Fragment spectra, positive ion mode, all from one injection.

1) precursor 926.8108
646.5728 100 (C41H76NO4+) | 622.5388 59 (C38H72NO5+) |
645.5613 46 | 621.5509 36 |
909.2468 17 | 908.6078 15 |
672.6010 13 (C44H80O4+•) | 648.6682 12 |
644.5208 11 (C40H70NO5+) | 647.5671 9 |
674.3483 9 | 866.8546 7 |
596.6675 7 | 620.5577 6 (C39H74NO4+) |
600.6594 6 | 623.5406 6 |
595.6754 5 | 671.5150 5 |
910.0442 4 | 624.6899 4 |
642.6262 4 | 643.6564 4 |
841.8378 3 | 867.7662 3 |
641.6576 3
Annotation: The ion is C59H108NO6+. Estimated probability 0.97. Elutes at 68.1 min.

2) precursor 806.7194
509.4537 100 (C32H61O4+) | 547.4688 91 (C35H63O4+) |
561.4848 90 (C36H65O4+) | 535.4689 78 (C34H63O4+) |
95.0852 55 (C7H11+) | 533.4534 54 (C34H61O4+) |
507.4383 46 (C32H59O4+) | 109.1007 39 (C8H13+) |
521.4537 35 (C33H61O4+) | 575.4999 34 (C37H67O4+) |
184.0722 29 | 123.1162 27 (C9H15+) |
121.1006 20 (C9H13+) | 135.1161 19 (C10H15+) |
97.1008 18 (C7H13+) | 549.4847 17 (C35H65O4+) |
263.2355 17 (C18H31O+) | 137.1318 14 (C10H17+) |
237.2199 14 (C16H29O+) | 563.5004 13 (C36H67O4+) |
111.1164 12 (C8H15+) | 211.2044 11 (C14H27O+) |
589.5160 11 (C38H69O4+) | 225.2202 10 (C15H29O+) |
149.1317 10 (C11H17+) | 603.5300 9 (C39H71O4+) |
265.2512 9 (C18H33O+) | 519.4380 8 (C33H59O4+)
Annotation: triacylglycerol; TG 47:2; C50H92O6; [M+NH4]+. Elutes at 68.4 min.

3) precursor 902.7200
902.7250 100 (precursor) | 621.4825 35 (C41H65O4+) |
599.5004 25 (C39H67O4+) | 622.4860 19 |
600.5043 13 | 619.4670 10 (C41H63O4+) |
623.4978 9 (C41H67O4+) | 601.5160 8 (C39H69O4+) |
597.4849 6 (C39H65O4+) | 620.4700 5 |
624.5004 5 | 95.0852 4 (C7H11+) |
602.5193 4 | 598.4886 4 |
263.2360 3 (C18H31O+) | 109.1008 3 (C8H13+) |
121.1007 3 (C9H13+) | 135.1162 2 (C10H15+) |
303.2280 2 | 123.1163 2 (C9H15+) |
149.1318 2 (C11H17+) | 93.0696 2 (C7H9+) |
301.2132 1 | 107.0851 1 |
265.2511 1 | 137.1320 1 |
175.1478 1 | 647.4965 1
Annotation: Lipid: TG 55:10 (C58H92O6, [M+NH4]+). Elutes at 68.5 min.

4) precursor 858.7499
95.0853 100 (C7H11+) | 109.1009 63 (C8H13+) |
121.1008 63 (C9H13+) | 561.4857 56 (C36H65O4+) |
135.1163 55 (C10H15+) | 123.1164 41 (C9H15+) |
97.1009 32 (C7H13+) | 93.0696 29 (C7H9+) |
573.4850 28 (C37H65O4+) | 107.0852 28 (C8H11+) |
587.5003 26 (C38H67O4+) | 149.1319 25 (C11H17+) |
263.2360 24 (C18H31O+) | 137.1320 20 (C10H17+) |
111.1164 16 (C8H15+) | 163.1475 15 (C12H19+) |
133.1007 13 (C10H13+) | 237.2202 13 (C16H29O+) |
251.2356 12 (C17H31O+) | 161.1318 12 (C12H17+) |
147.1162 12 (C11H15+) | 175.1473 11 (C13H19+) |
184.0724 11 | 151.1474 10 (C11H19+) |
599.5019 10 (C39H67O4+) | 91.0539 10 (C7H7+) |
105.0695 10 (C8H9+) | 119.0851 9 (C9H11+)
Annotation: [M+NH4]+ of TG 51:4, C54H96O6 (rule-based lipid annotation). Elutes at 68.5 min.

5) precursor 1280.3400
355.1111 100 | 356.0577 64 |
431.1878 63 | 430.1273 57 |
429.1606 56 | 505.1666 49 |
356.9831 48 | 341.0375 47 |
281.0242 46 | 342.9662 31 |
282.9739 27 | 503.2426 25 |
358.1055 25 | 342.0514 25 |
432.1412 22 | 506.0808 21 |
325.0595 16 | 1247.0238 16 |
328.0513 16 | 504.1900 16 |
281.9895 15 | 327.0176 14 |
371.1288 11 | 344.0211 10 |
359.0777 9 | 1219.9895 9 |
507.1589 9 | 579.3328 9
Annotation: No confident match or formula. Elutes at 69.5 min.

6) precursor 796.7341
523.4695 100 (C33H63O4+) | 551.5008 48 (C35H67O4+) |
95.0853 12 (C7H11+) | 239.2359 11 (C16H31O+) |
109.1008 10 (C8H13+) | 211.2045 7 (C14H27O+) |
123.1164 6 (C9H15+) | 97.1009 4 (C7H13+) |
137.1319 4 | 111.1165 3
Annotation: triacylglycerol; TG 46:0; C49H94O6; [M+NH4]+. Elutes at 69.7 min.

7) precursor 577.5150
95.0854 100 (C7H11+) | 577.5165 99 (precursor) |
109.1010 71 (C8H13+) | 97.1010 46 (C7H13+) |
121.1009 42 (C9H13+) | 135.1165 41 (C10H15+) |
123.1165 35 (C9H15+) | 265.2517 29 (C18H33O+) |
149.1320 21 (C11H17+) | 111.1166 20 (C8H15+) |
239.2363 18 (C16H31O+) | 137.1321 16 (C10H17+) |
247.2412 16 (C18H31+) | 93.0698 14 (C7H9+) |
107.0853 13 (C8H11+) | 151.1476 10 (C11H19+) |
165.1633 9 (C12H21+) | 163.1476 7 (C12H19+) |
96.0887 6 | 125.1321 6 (C9H17+) |
110.1043 5 | 153.1269 5 (C10H17O+) |
111.0802 5 (C7H11O+) | 136.1197 5 |
266.2551 4 | 221.2256 4 (C16H29+) |
139.1113 4 (C9H15O+) | 122.1042 4
Annotation: The ion is C37H69O4+. Likely class: Glycerolipids. Estimated probability 1.00. Elutes at 69.7 min.

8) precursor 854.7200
854.7253 100 (precursor) | 597.4824 17 |
575.5009 15 (C37H67O4+) | 598.4867 13 |
576.5043 11 | 549.4850 9 (C35H65O4+) |
571.4674 9 (C37H63O4+) | 577.5153 7 (C37H69O4+) |
599.4975 7 | 550.4894 6 |
572.4703 6 | 578.5197 5 |
600.5017 5 | 551.5005 4 (C35H67O4+) |
95.0854 4 (C7H11+) | 573.4819 3 |
109.1008 3 (C8H13+) | 552.5046 3 |
239.2361 2 (C16H31O+) | 574.4869 2 |
625.5123 2 | 123.1163 2 (C9H15+) |
265.2514 2 (C18H33O+) | 97.1009 2 (C7H13+) |
603.5312 2 (C39H71O4+) | 604.5353 2 |
121.1007 1 (C9H13+) | 626.5176 1
Annotation: Level 3: TG 51:6 | C54H92O6 | [M+NH4]+. Elutes at 69.8 min.

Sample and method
Organism or sample type: Mus musculus
Acquired on: LTQ Orbitrap Velos
Preparation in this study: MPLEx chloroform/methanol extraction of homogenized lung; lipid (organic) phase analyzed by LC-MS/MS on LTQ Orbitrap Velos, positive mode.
This injection: time: 1 days; method: lipidomics LC-MS/MS positive mode, LTQ Orbitrap Velos; material: lung
Study: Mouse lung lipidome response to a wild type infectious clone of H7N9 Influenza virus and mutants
